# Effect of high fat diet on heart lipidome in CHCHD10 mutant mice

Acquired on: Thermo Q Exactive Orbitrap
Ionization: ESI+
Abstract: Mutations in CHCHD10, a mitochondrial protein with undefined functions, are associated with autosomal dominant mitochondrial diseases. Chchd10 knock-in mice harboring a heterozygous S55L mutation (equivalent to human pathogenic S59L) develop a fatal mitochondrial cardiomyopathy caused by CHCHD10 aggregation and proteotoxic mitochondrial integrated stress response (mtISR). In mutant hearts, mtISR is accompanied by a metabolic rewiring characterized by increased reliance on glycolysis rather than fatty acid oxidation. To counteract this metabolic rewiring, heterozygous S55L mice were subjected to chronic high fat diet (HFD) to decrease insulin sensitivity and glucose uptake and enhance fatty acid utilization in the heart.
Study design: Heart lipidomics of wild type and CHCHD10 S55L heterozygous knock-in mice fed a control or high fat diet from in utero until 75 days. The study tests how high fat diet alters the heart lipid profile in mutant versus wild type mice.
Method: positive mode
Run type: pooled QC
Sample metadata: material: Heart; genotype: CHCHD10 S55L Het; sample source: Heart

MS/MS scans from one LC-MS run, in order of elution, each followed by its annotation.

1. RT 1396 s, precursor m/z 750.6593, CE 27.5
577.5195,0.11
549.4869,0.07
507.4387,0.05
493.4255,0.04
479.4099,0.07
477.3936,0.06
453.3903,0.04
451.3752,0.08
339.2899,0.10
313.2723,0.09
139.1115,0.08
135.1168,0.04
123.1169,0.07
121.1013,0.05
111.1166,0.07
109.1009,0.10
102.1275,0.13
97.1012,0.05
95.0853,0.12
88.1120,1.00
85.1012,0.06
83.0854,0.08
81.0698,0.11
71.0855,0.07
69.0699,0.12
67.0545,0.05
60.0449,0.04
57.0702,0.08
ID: Best ion formula, uncertain: C46H88NO6+. (p = 0.53).
Assigned peaks: 57.0702 C4H9+; 67.0545 C5H7+; 69.0699 C5H9+; 71.0855 C5H11+; 81.0698 C6H9+; 83.0854 C6H11+; 85.1012 C6H13+; 95.0853 C7H11+; 97.1012 C7H13+; 109.1009 C8H13+; 111.1166 C8H15+; 121.1013 C9H13+; 123.1169 C9H15+; 135.1168 C10H15+; 139.1115 C9H15O+; 313.2723 C19H37O3+; 339.2899 C21H39O3+; 477.3936 C30H53O4+; 479.4099 C30H55O4+; 493.4255 C31H57O4+; 507.4387 C32H59O4+; 549.4869 C35H65O4+; 577.5195 C37H69O4+

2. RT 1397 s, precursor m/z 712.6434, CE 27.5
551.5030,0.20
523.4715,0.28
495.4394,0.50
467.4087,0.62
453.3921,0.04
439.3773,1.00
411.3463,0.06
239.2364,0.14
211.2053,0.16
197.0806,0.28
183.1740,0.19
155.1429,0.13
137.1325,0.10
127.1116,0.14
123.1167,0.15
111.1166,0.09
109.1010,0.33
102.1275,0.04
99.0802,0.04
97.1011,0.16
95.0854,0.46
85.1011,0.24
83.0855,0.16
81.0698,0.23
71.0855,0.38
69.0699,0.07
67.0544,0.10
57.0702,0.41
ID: Level 3: TG 40:0 | C43H82O6 | [M+NH4]+.
Assigned peaks: 57.0702 C4H9+; 67.0544 C5H7+; 69.0699 C5H9+; 71.0855 C5H11+; 81.0698 C6H9+; 83.0855 C6H11+; 85.1011 C6H13+; 95.0854 C7H11+; 97.1011 C7H13+; 99.0802 C6H11O+; 102.1275 C6H16N+; 109.1010 C8H13+; 111.1166 C8H15+; 123.1167 C9H15+; 127.1116 C8H15O+; 137.1325 C10H17+; 155.1429 C10H19O+; 183.1740 C12H23O+; 197.0806 C10H13O4+; 211.2053 C14H27O+; 239.2364 C16H31O+; 411.3463 C25H47O4+; 439.3773 C27H51O4+; 453.3921 C28H53O4+; 467.4087 C29H55O4+; 495.4394 C31H59O4+; 523.4715 C33H63O4+; 551.5030 C35H67O4+

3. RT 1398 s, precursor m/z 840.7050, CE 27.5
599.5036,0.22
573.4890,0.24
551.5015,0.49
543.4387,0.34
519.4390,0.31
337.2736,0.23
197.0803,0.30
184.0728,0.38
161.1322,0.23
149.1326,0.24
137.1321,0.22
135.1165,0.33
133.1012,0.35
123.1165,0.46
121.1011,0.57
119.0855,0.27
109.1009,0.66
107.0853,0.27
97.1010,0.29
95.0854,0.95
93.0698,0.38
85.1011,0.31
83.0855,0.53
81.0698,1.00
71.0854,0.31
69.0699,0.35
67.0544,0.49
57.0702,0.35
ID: triacylglycerol; TG 50:6; C53H90O6; [M+NH4]+. Sum composition; the individual chains are not resolved.
Assigned peaks: 57.0702 C4H9+; 67.0544 C5H7+; 69.0699 C5H9+; 71.0854 C5H11+; 81.0698 C6H9+; 83.0855 C6H11+; 85.1011 C6H13+; 93.0698 C7H9+; 95.0854 C7H11+; 97.1010 C7H13+; 107.0853 C8H11+; 109.1009 C8H13+; 119.0855 C9H11+; 121.1011 C9H13+; 123.1165 C9H15+; 133.1012 C10H13+; 135.1165 C10H15+; 137.1321 C10H17+; 149.1326 C11H17+; 161.1322 C12H17+; 197.0803 C10H13O4+; 337.2736 C21H37O3+; 519.4390 C33H59O4+; 543.4387 C35H59O4+; 551.5015 C35H67O4+; 573.4890 C37H65O4+; 599.5036 C39H67O4+

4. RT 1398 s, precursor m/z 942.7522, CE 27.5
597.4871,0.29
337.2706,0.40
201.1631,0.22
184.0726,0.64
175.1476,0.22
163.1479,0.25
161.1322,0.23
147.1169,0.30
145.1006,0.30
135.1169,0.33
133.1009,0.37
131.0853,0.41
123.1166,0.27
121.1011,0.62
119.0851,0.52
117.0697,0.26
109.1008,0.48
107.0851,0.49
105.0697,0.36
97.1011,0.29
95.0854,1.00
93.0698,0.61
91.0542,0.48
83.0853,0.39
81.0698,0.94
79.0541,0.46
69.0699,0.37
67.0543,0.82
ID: The ion is best explained as C61H100NO6+.
Assigned peaks: 67.0543 C5H7+; 69.0699 C5H9+; 79.0541 C6H7+; 81.0698 C6H9+; 83.0853 C6H11+; 91.0542 C7H7+; 93.0698 C7H9+; 95.0854 C7H11+; 97.1011 C7H13+; 105.0697 C8H9+; 107.0851 C8H11+; 109.1008 C8H13+; 117.0697 C9H9+; 119.0851 C9H11+; 121.1011 C9H13+; 123.1166 C9H15+; 131.0853 C10H11+; 133.1009 C10H13+; 135.1169 C10H15+; 145.1006 C11H13+; 147.1169 C11H15+; 161.1322 C12H17+; 163.1479 C12H19+; 175.1476 C13H19+; 201.1631 C15H21+; 597.4871 C39H65O4+

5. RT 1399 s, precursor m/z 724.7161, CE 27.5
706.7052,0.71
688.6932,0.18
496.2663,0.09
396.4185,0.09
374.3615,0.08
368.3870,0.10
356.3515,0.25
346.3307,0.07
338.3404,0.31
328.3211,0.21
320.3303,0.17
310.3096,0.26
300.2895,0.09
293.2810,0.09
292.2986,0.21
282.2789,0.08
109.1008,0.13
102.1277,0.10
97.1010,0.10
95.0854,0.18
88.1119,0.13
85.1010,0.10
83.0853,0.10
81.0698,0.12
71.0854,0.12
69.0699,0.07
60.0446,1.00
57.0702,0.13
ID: C46H94NO4+; most likely C46H93NO4 as [M+H]+. No structure assigned. Class: Sphingolipids. (p = 0.98).
Assigned peaks: 57.0702 C4H9+; 60.0446 C2H6NO+; 69.0699 C5H9+; 71.0854 C5H11+; 81.0698 C6H9+; 83.0853 C6H11+; 85.1010 C6H13+; 88.1119 C5H14N+; 95.0854 C7H11+; 97.1010 C7H13+; 102.1277 C6H16N+; 109.1008 C8H13+; 282.2789 C18H36NO+; 292.2986 C20H38N+; 300.2895 C18H38NO2+; 310.3096 C20H40NO+; 320.3303 C22H42N+; 328.3211 C20H42NO2+; 338.3404 C22H44NO+; 346.3307 C20H44NO3+; 356.3515 C22H46NO2+; 368.3870 C24H50NO+; 374.3615 C22H48NO3+; 396.4185 C26H54NO+; 688.6932 C46H90NO2+ (2 H2O lost); 706.7052 C46H92NO3+ (H2O lost)

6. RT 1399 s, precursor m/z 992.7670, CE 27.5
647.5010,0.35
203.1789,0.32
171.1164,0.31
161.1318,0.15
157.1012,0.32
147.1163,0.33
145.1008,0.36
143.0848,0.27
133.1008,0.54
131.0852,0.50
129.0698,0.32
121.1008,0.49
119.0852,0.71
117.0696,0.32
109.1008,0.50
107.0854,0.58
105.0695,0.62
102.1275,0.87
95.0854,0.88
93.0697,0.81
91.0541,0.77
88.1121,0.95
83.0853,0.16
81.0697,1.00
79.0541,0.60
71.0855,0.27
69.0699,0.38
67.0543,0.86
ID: Ion formula C65H102NO6+; adduct and structure open. Class: Glycerolipids. (p = 1.00).
Assigned peaks: 67.0543 C5H7+; 69.0699 C5H9+; 71.0855 C5H11+; 79.0541 C6H7+; 81.0697 C6H9+; 83.0853 C6H11+; 91.0541 C7H7+; 93.0697 C7H9+; 95.0854 C7H11+; 105.0695 C8H9+; 107.0854 C8H11+; 109.1008 C8H13+; 117.0696 C9H9+; 119.0852 C9H11+; 121.1008 C9H13+; 129.0698 C10H9+; 131.0852 C10H11+; 133.1008 C10H13+; 143.0848 C11H11+; 145.1008 C11H13+; 147.1163 C11H15+; 157.1012 C12H13+; 161.1318 C12H17+; 171.1164 C13H15+; 203.1789 C15H23+; 647.5010 C43H67O4+

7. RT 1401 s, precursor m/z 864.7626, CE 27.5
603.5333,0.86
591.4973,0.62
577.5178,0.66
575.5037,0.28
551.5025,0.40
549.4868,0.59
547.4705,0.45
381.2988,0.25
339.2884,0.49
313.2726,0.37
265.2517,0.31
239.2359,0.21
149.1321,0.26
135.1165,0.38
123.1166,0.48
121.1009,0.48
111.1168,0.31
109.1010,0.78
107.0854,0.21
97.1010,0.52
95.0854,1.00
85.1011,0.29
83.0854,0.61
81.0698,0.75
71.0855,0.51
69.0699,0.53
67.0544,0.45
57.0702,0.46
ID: Ion formula C53H102NO7+; adduct and structure open. Class: Glycerolipids. (p = 0.96).
Assigned peaks: 57.0702 C4H9+; 67.0544 C5H7+; 69.0699 C5H9+; 71.0855 C5H11+; 81.0698 C6H9+; 83.0854 C6H11+; 85.1011 C6H13+; 95.0854 C7H11+; 97.1010 C7H13+; 107.0854 C8H11+; 109.1010 C8H13+; 111.1168 C8H15+; 121.1009 C9H13+; 123.1166 C9H15+; 135.1165 C10H15+; 149.1321 C11H17+; 239.2359 C16H31O+; 265.2517 C18H33O+; 313.2726 C19H37O3+; 339.2884 C21H39O3+; 381.2988 C23H41O4+; 547.4705 C35H63O4+; 549.4868 C35H65O4+; 551.5025 C35H67O4+; 575.5037 C37H67O4+; 577.5178 C37H69O4+; 591.4973 C37H67O5+; 603.5333 C39H71O4+

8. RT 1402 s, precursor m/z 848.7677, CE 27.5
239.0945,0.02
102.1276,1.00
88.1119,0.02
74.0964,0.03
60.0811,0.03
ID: Ion formula C53H102NO6+; adduct and structure open. Class: Glycerolipids. (p = 0.95)

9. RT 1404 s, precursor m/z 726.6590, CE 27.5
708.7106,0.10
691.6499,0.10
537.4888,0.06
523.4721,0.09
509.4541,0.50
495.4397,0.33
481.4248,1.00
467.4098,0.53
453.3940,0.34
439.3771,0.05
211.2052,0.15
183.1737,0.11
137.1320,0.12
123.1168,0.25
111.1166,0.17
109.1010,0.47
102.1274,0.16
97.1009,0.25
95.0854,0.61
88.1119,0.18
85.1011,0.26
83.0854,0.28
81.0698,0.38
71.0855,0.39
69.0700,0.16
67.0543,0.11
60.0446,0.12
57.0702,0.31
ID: Ion formula C44H88NO6+; adduct and structure open. Class: Glycerolipids. (p = 1.00).
Assigned peaks: 57.0702 C4H9+; 67.0543 C5H7+; 69.0700 C5H9+; 71.0855 C5H11+; 81.0698 C6H9+; 83.0854 C6H11+; 85.1011 C6H13+; 95.0854 C7H11+; 97.1009 C7H13+; 109.1010 C8H13+; 111.1166 C8H15+; 123.1168 C9H15+; 137.1320 C10H17+; 183.1737 C12H23O+; 211.2052 C14H27O+; 439.3771 C27H51O4+; 453.3940 C28H53O4+; 467.4098 C29H55O4+; 481.4248 C30H57O4+; 495.4397 C31H59O4+; 509.4541 C32H61O4+; 523.4721 C33H63O4+; 537.4888 C34H65O4+

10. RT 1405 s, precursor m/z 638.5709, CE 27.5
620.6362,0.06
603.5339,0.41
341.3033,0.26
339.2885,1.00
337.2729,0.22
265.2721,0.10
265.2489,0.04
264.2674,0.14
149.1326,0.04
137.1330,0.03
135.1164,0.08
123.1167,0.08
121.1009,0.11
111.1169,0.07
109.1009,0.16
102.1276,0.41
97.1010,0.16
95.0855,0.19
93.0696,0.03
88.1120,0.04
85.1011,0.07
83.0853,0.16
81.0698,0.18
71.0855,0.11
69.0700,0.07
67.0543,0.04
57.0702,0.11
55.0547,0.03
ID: Ion formula C39H76NO5+; adduct and structure open. Class: Glycerolipids. (p = 0.99).
Assigned peaks: 57.0702 C4H9+; 69.0700 C5H9+; 71.0855 C5H11+; 81.0698 C6H9+; 83.0853 C6H11+; 85.1011 C6H13+; 95.0855 C7H11+; 97.1010 C7H13+; 109.1009 C8H13+; 111.1169 C8H15+; 121.1009 C9H13+; 123.1167 C9H15+; 135.1164 C10H15+; 149.1326 C11H17+; 264.2674 C18H34N+; 337.2729 C21H37O3+; 339.2885 C21H39O3+; 341.3033 C21H41O3+; 603.5339 C39H71O4+ (H2O + NH3 lost)

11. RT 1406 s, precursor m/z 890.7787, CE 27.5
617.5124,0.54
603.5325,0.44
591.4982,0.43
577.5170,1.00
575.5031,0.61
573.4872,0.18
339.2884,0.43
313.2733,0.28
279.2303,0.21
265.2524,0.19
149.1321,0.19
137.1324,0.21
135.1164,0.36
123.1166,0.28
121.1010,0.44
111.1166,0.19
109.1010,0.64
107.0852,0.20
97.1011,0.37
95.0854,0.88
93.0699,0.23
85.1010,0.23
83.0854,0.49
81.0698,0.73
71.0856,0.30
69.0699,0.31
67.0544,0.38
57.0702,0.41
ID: Best ion formula, uncertain: C55H104NO7+.
Assigned peaks: 57.0702 C4H9+; 67.0544 C5H7+; 69.0699 C5H9+; 71.0856 C5H11+; 81.0698 C6H9+; 83.0854 C6H11+; 85.1010 C6H13+; 93.0699 C7H9+; 95.0854 C7H11+; 97.1011 C7H13+; 107.0852 C8H11+; 109.1010 C8H13+; 111.1166 C8H15+; 121.1010 C9H13+; 123.1166 C9H15+; 135.1164 C10H15+; 137.1324 C10H17+; 149.1321 C11H17+; 265.2524 C18H33O+; 313.2733 C19H37O3+; 339.2884 C21H39O3+; 573.4872 C37H65O4+; 575.5031 C37H67O4+; 577.5170 C37H69O4+; 591.4982 C37H67O5+; 603.5325 C39H71O4+; 617.5124 C39H69O5+

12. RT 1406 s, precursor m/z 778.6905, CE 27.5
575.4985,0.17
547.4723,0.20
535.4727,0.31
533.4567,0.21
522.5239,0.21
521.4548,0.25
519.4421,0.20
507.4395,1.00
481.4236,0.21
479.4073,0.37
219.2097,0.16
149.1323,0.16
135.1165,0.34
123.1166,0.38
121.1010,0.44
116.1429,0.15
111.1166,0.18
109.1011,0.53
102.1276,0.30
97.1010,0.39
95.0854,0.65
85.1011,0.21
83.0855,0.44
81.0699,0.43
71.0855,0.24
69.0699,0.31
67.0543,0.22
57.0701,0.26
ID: Ion formula C48H92NO6+; adduct and structure open. Class: Glycerolipids. (p = 1.00).
Assigned peaks: 57.0701 C4H9+; 67.0543 C5H7+; 69.0699 C5H9+; 71.0855 C5H11+; 81.0699 C6H9+; 83.0855 C6H11+; 85.1011 C6H13+; 95.0854 C7H11+; 97.1010 C7H13+; 109.1011 C8H13+; 111.1166 C8H15+; 121.1010 C9H13+; 123.1166 C9H15+; 135.1165 C10H15+; 149.1323 C11H17+; 219.2097 C16H27+; 479.4073 C30H55O4+; 481.4236 C30H57O4+; 507.4395 C32H59O4+; 521.4548 C33H61O4+; 522.5239 C34H68NO2+; 533.4567 C34H61O4+; 535.4727 C34H63O4+; 547.4723 C35H63O4+
